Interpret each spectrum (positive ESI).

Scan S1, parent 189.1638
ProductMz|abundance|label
189.1640|1.000|C14H21+ precursor
133.1013|0.314|C10H13+
161.1327|0.249|C12H17+
159.1166|0.111|C12H15+
119.0856|0.105|C9H11+
105.0700|0.102|C8H9+
147.1171|0.084|C11H15+
145.1010|0.053|C11H13+
131.0851|0.040|C10H11+
77.9740|0.021|
Interpretation: The ion is C14H21+. (p = 1.00). tR 1078 s.

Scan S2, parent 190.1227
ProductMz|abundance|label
190.1226|1.000|C12H16NO+ precursor
148.1122|0.414|C10H14N+
172.1126|0.386|C12H14N+
149.0233|0.149|
120.0809|0.102|C8H10N+
141.8626|0.078|
Interpretation: C12H16NO+; most likely C12H15NO as [M+H]+. No structure assigned. (p = 0.93). tR 1081 s.
Structure candidates for C12H15NO [M+H]+, most likely first: 1-(2-pyrrolidin-1-ylphenyl)ethanone, CC(=O)c1ccccc1N1CCCC1, p=7%; 4-(3-methylanilino)pent-3-en-2-one, CC(=O)C=C(C)Nc1cccc(C)c1, p=5%; 3-(2-methylidene-1-pyridinyl)hex-3-en-2-one, C=C1C=CC=CN1C(=CCC)C(C)=O, p=4%; something else, p=84%

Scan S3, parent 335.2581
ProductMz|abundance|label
335.2582|1.000|C21H35O3+ precursor
67.0545|0.133|C5H7+
95.0856|0.112|C7H11+
81.0701|0.111|C6H9+
93.0700|0.081|C7H9+
79.0545|0.043|C6H7+
243.2092|0.042|
109.1010|0.037|C8H13+
261.2222|0.028|C18H29O+
145.1012|0.028|C11H13+
Interpretation: The ion is C21H35O3+. (p = 1.00). tR 1079 s.

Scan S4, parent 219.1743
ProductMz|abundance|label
219.1746|1.000|C15H23O+ precursor
131.0860|0.122|C10H11+
79.0544|0.120|C6H7+
189.1641|0.103|C14H21+
93.0699|0.102|C7H9+
187.1482|0.098|C14H19+
91.0542|0.085|C7H7+
81.0700|0.084|C6H9+
159.1169|0.084|C12H15+
67.0545|0.084|C5H7+
Interpretation: The ion is C15H23O+. (p = 1.00). tR 1082 s.

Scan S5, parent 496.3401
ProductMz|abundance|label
184.0735|1.000|C5H15NO4P+
496.3403|0.531|C24H51NO7P+ precursor
86.0966|0.505|C5H12N+
125.0000|0.350|C2H6O4P+
60.0811|0.089|C3H10N+
98.9842|0.051|H4O4P+
478.3313|0.051|C24H49NO6P+
104.1071|0.044|C5H14NO+
71.0732|0.026|
66.0671|0.012|
Interpretation: Level 3: LPC 16:0 | C24H50NO7P | [M+H]+. tR 1081 s.

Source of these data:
Sample origin: Camellia sinensis
Acquired on: Thermo Q-Exactive Focus
Study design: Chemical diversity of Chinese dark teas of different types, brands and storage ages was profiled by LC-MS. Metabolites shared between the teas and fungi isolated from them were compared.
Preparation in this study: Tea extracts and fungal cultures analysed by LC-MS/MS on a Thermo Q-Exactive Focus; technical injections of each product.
Run details: material: dark tea leaves; treatment: Qian-liang tea; factory: Hunan Baishaxi Tea Factory Co. Ltd; time: 1 years storage
Dataset: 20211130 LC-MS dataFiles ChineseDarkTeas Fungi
